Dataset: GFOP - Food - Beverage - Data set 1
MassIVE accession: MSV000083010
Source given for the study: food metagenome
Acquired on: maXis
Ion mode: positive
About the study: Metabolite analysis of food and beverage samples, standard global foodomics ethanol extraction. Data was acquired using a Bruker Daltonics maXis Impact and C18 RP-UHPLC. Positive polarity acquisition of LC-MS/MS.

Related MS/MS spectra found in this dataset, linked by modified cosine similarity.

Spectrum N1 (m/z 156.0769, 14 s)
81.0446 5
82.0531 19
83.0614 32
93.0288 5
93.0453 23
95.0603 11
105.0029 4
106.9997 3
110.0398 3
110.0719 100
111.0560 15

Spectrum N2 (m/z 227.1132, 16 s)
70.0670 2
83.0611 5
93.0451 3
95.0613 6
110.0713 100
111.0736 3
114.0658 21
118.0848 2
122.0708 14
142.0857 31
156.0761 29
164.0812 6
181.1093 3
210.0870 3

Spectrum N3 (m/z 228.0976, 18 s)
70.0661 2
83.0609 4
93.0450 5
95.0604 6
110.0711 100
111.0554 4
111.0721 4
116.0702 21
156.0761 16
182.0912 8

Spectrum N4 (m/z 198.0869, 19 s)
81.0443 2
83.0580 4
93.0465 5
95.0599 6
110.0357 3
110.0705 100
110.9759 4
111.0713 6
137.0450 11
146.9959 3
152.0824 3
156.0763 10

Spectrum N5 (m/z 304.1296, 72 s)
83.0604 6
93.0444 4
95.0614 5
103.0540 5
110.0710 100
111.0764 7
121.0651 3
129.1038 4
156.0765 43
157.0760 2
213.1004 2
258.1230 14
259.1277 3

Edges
N3 - N2: 0.9844 (+O -HN)
N2 - N4: 29.0264 (+CH3N)
N5 - N3: 76.0320 (+C6H4)
N4 - N1: 42.0100 (+C2H2O)

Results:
N2: [M+H]+ of C9H14N4O3. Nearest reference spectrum Carnosine, NCCC(O)=NC(Cc1cnc[nH]1)C(=O)O; the fit is partial, so an isomer is as likely. Belongs to Peptidomimetics.
N3: C9H14N3O4+; most likely C9H13N3O4 as [M+H]+. No structure assigned. Likely class: Carboxylic acids and derivatives.
N4: C8H12N3O3+; most likely C8H11N3O3 as [M+H]+. No structure assigned.
N5: Level 3: related to the [M+H]+ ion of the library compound, O=C(Cc1ccccc1)NC(Cc1cnc[nH]1)C(=O)O, with +CH2O (+30.0106 Da). 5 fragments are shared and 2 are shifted. Formula C15H17N3O4, [M+H]+.
N1: [M+H]+ of histidine (C6H9N3O2); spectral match. NC(Cc1cnc[nH]1)C(=O)O
